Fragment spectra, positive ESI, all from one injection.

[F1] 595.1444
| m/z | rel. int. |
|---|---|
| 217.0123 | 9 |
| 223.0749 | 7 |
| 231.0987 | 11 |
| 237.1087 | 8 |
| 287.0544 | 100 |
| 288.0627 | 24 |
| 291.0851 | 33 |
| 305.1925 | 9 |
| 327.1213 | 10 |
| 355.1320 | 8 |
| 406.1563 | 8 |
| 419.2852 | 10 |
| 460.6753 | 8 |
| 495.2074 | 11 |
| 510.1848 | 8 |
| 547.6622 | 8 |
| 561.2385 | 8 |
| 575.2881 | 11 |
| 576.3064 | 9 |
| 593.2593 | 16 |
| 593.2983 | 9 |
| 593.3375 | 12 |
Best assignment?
Composition C30H27O13+; not identified further. Estimated probability 0.93. Eluted at 4.1 min.
Assigned peaks: 355.1320: C24H19O3+; 327.1213: C19H19O5+; 291.0851: C15H15O6+; 288.0627: C15H12O6+•; 287.0544: C15H11O6+; 223.0749: C15H11O2+
Possible structures (probability): Cyanidin 3-O-(6-O-p-coumaroyl)glucoside, O=C(C=Cc1ccc(O)cc1)OCC1OC(Oc2cc3c(O)cc(O)cc3[o+]c2-c2ccc(O)c(O)c2)C(O)C(O)C1O as [M]+, p=0.10; O=C(C=Cc1ccc(O)cc1)OCC1OC(Oc2cc3c(O)cc(=O)cc-3oc2-c2ccc(O)c(O)c2)C(O)C(O)C1O as [M+H]+, p=0.06; buddlenoid A, O=C(C=Cc1ccc(O)cc1)OCC1OC(Oc2cc(O)c3c(=O)c(O)c(-c4ccc(O)cc4)oc3c2)C(O)C(O)C1O as [M+H]+, p=0.04; something else, p=0.80

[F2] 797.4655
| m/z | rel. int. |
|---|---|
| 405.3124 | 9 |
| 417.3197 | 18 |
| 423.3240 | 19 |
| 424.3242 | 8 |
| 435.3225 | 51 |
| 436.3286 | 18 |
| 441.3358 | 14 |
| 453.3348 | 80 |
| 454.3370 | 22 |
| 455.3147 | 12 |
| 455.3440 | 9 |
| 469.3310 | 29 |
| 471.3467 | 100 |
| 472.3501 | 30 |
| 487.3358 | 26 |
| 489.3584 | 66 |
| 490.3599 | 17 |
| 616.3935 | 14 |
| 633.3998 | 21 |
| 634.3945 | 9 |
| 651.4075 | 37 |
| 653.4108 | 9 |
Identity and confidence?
Composition C42H69O14+; not identified further. Estimated probability 0.98. Eluted at 4.3 min.
Assigned peaks: 651.4075: C36H59O10+ loss of C6H10O4; 633.3998: C36H57O9+ loss of C6H12O5; 616.3935: C36H56O8+•; 489.3584: C30H49O5+; 471.3467: C30H47O4+; 469.3310: C30H45O4+; 455.3147: C29H43O4+; 453.3348: C30H45O3+; 441.3358: C29H45O3+; 423.3240: C29H43O2+; 417.3197: C23H45O6+
Possible structures for C42H68O14 [M+H]+ (probability): CC1OC(OC2CCC3(C)C(CCC4(C)C3C(=O)C=C3C5CC(C)(C)CCC5(CO)C(O)CC34C)C2(C)CO)C(O)C(OC2OC(CO)C(O)C(O)C2O)C1O, p=0.10; CC1OC(OC2CCC3(C)C(CCC4(C)C3C=CC3=C5CC(C)(CO)CCC5(CO)C(O)CC34C)C2(C)CO)C(O)C(OC2OC(CO)C(O)C(O)C2O)C1O, p=0.05; Jujubasaponin VI, CC1OC(OC2C(OC3CCC4(C)C(CCC5(C)C4CCC4C6C7(CC45CO7)OC4CC(C(C)(C)O)OC46C)C3(C)C)OC(CO)C(O)C2O)C(O)C(O)C1O, p=0.05; something else, p=0.80

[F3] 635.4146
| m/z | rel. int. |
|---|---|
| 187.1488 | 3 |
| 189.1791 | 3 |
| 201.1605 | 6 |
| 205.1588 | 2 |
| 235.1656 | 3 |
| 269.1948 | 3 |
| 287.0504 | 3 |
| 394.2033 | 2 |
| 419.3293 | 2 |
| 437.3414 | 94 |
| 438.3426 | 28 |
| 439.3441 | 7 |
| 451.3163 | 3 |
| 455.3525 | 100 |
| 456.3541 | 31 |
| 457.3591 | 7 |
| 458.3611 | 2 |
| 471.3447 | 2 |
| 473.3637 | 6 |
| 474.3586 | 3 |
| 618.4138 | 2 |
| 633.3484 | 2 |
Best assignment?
Composition C36H59O9+; not identified further. Estimated probability 0.99. Eluted at 4.8 min.
Assigned peaks: 473.3637: C30H49O4+ loss of C6H10O5; 455.3525: C30H47O3+ loss of C6H12O6; 437.3414: C30H45O2+ loss of C6H14O7

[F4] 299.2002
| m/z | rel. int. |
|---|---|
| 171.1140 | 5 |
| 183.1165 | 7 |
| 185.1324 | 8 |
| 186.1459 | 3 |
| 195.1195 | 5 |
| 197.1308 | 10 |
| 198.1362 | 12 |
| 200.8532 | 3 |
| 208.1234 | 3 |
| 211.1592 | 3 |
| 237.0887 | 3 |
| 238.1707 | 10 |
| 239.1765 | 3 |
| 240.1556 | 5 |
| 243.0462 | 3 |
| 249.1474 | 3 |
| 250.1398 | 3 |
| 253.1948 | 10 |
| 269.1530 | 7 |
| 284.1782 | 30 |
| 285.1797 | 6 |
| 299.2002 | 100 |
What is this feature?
Composition C20H27O2+; not identified further. Estimated probability 0.96. Eluted at 5.5 min.
Assigned peaks: 299.2002: C20H27O2+ precursor; 284.1782: C19H24O2+•; 269.1530: C18H21O2+ loss of C2H6; 253.1948: C19H25+ loss of CH2O2; 238.1707: C18H22+•; 185.1324: C14H17+ loss of C6H10O2; 183.1165: C14H15+ loss of C6H12O2

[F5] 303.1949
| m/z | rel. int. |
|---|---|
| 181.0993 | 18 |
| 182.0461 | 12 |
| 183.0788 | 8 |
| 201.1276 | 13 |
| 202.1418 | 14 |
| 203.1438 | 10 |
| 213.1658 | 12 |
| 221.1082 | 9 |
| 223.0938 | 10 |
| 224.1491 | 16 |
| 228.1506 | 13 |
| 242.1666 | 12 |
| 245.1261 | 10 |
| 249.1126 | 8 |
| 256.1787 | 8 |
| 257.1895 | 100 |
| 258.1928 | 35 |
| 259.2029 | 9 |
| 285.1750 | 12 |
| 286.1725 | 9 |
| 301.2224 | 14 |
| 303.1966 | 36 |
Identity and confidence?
Composition C19H27O3+; not identified further. Estimated probability 0.93. Eluted at 5.8 min.
Assigned peaks: 303.1966: C19H27O3+ precursor; 257.1895: C18H25O+ loss of CH2O2; 242.1666: C17H22O+•; 228.1506: C16H20O+•; 203.1438: C14H19O+ loss of C5H8O2; 201.1276: C14H17O+ loss of C5H10O2

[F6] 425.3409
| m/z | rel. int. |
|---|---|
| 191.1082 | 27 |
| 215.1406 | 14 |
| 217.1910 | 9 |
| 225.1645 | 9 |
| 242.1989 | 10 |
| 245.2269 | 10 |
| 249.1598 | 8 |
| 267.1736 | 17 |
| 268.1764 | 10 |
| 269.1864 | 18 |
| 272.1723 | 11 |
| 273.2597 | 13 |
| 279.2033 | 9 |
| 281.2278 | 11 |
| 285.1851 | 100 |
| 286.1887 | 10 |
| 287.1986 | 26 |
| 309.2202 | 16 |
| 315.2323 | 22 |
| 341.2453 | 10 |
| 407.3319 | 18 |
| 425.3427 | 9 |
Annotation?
Composition C29H45O2+; not identified further. Estimated probability 0.93. Eluted at 6.1 min.
Assigned peaks: 425.3427: C29H45O2+ precursor; 407.3319: C29H43O+ loss of H2O; 315.2323: C21H31O2+ loss of C8H14; 309.2202: C22H29O+ loss of C7H16O; 285.1851: C19H25O2+ loss of C10H20; 267.1736: C19H23O+ loss of C10H22O; 245.2269: C18H29+ loss of C11H16O2; 225.1645: C17H21+

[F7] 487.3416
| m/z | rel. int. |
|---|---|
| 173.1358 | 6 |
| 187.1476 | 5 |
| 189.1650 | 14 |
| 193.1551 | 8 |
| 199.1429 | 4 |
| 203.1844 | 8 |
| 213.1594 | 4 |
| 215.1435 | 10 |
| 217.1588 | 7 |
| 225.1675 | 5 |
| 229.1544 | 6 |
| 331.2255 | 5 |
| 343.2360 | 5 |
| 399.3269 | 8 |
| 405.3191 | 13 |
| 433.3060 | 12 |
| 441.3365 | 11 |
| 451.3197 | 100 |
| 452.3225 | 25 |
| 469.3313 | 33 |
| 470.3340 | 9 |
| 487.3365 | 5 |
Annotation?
Composition C30H47O5+; not identified further. Estimated probability 1.00. Eluted at 6.4 min.
Assigned peaks: 469.3313: C30H45O4+ loss of H2O; 451.3197: C30H43O3+ loss of 2 H2O; 441.3365: C29H45O3+ loss of CH2O2; 399.3269: C27H43O2+ loss of C3H4O3; 331.2255: C21H31O3+ loss of C9H16O2; 217.1588: C15H21O+; 215.1435: C15H19O+; 187.1476: C14H19+

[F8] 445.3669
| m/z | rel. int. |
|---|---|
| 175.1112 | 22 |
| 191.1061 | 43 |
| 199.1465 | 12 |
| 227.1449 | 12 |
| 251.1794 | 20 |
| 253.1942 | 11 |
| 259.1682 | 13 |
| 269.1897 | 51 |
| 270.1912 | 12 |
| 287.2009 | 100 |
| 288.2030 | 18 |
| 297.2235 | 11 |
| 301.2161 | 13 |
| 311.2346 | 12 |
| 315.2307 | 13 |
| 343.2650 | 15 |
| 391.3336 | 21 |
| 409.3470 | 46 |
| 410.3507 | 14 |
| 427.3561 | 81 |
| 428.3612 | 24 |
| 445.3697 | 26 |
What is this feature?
C29H49O3+; most likely C29H48O3 as [M+H]+. No structure assigned. Likely class: Steroids and steroid derivatives. Estimated probability 0.95. Eluted at 7.2 min.
Assigned peaks: 445.3697: C29H49O3+ precursor; 427.3561: C29H47O2+ loss of H2O; 409.3470: C29H45O+ loss of 2 H2O; 391.3336: C29H43+ loss of 3 H2O; 315.2307: C21H31O2+ loss of C8H18O; 301.2161: C20H29O2+ loss of C9H20O; 287.2009: C19H27O2+ loss of C10H22O; 259.1682: C17H23O2+ loss of C12H26O; 191.1061: C12H15O2+; 175.1112: C12H15O+

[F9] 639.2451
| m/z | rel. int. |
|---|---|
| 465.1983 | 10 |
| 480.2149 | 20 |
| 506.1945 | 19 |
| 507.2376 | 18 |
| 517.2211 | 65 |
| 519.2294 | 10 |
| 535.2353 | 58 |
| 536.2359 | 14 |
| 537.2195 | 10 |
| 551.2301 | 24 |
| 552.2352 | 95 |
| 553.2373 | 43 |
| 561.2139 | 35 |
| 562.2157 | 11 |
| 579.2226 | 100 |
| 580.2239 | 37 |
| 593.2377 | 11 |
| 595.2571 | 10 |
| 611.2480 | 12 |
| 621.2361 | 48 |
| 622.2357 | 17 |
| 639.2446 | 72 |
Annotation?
C35H35N4O8+; most likely C35H34N4O8 as [M+H]+. No structure assigned. Estimated probability 0.95. Eluted at 7.4 min.
Assigned peaks: 639.2446: C35H35N4O8+ precursor; 621.2361: C35H33N4O7+ loss of H2O; 611.2480: C34H35N4O7+ loss of CO; 595.2571: C34H35N4O6+ loss of CO2; 593.2377: C34H33N4O6+ loss of CH2O2; 579.2226: C33H31N4O6+ loss of C2H4O2; 561.2139: C33H29N4O5+ loss of C2H6O3; 551.2301: C32H31N4O5+ loss of C3H4O3; 519.2294: C33H31N2O4+ loss of C2H4N2O4; 506.1945: C32H28NO5+ loss of C3H7N3O3

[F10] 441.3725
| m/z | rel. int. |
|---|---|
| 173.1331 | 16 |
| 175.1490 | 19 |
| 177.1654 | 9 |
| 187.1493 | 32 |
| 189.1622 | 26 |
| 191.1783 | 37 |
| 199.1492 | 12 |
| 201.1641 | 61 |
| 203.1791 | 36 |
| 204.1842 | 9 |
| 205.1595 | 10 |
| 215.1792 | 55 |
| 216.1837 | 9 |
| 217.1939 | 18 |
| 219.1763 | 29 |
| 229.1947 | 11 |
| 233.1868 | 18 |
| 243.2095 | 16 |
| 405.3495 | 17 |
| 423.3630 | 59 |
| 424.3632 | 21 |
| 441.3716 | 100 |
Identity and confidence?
Composition C30H49O2+; not identified further. Estimated probability 1.00. Eluted at 8.2 min.
Assigned peaks: 441.3716: C30H49O2+ precursor; 423.3630: C30H47O+ loss of H2O; 405.3495: C30H45+ loss of 2 H2O; 243.2095: C18H27+ loss of C12H22O2; 229.1947: C17H25+; 217.1939: C16H25+; 215.1792: C16H23+; 205.1595: C14H21O+; 203.1791: C15H23+; 201.1641: C15H21+; 191.1783: C14H23+; 173.1331: C13H17+

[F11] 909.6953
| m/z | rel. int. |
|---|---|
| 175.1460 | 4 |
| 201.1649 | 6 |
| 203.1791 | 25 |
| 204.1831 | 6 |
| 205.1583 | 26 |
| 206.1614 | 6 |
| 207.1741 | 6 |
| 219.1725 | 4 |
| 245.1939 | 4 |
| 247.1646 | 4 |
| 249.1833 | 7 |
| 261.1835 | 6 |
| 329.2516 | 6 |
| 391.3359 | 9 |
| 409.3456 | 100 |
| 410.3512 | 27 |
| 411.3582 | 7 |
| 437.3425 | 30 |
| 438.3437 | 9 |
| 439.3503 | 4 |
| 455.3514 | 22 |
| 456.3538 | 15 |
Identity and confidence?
Composition C60H93O6+; not identified further. Estimated probability 0.95. Eluted at 8.2 min.
Assigned peaks: 455.3514: C30H47O3+; 437.3425: C30H45O2+; 409.3456: C29H45O+; 391.3359: C29H43+; 261.1835: C17H25O2+; 207.1741: C14H23O+; 205.1583: C14H21O+; 203.1791: C15H23+
Possible structures for C30H46O3 [2M+H]+ (probability): oleanonic acid, CC1(C)CCC2(C(=O)O)CCC3(C)C(=CCC4C5(C)CCC(=O)C(C)(C)C5CCC43C)C2C1, p=0.30; Ursonic acid, CC1CCC2(C(=O)O)CCC3(C)C(=CCC4C5(C)CCC(=O)C(C)(C)C5CCC43C)C2C1C, p=0.20; CC1CCC2(C(=O)O)CCC3(C)C(=CCC4C5(C)CC(=O)CC(C)(C)C5CCC43C)C2C1C, p=0.03; something else, p=0.47

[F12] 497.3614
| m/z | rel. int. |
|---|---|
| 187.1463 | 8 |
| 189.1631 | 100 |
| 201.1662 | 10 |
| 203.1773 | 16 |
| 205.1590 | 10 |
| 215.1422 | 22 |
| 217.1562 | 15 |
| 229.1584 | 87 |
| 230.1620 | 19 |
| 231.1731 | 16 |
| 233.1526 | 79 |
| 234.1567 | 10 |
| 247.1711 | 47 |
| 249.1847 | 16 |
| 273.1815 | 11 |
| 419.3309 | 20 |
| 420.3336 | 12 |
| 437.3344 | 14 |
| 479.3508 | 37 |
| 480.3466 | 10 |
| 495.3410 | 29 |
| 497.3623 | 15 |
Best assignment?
Composition C32H49O4+; not identified further. Estimated probability 1.00. Eluted at 8.6 min.
Assigned peaks: 497.3623: C32H49O4+ precursor; 479.3508: C32H47O3+ loss of H2O; 419.3309: C30H43O+ loss of C2H6O3; 249.1847: C16H25O2+; 233.1526: C15H21O2+; 231.1731: C16H23O+; 229.1584: C16H21O+; 215.1422: C15H19O+; 205.1590: C14H21O+; 189.1631: C14H21+

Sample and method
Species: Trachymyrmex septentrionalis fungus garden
Acquired on: maXis
Method: C18 reversed phase, ESI, maXis Q-TOF
Extract: dichloromethane/methanol
Material: fungus garden
Study: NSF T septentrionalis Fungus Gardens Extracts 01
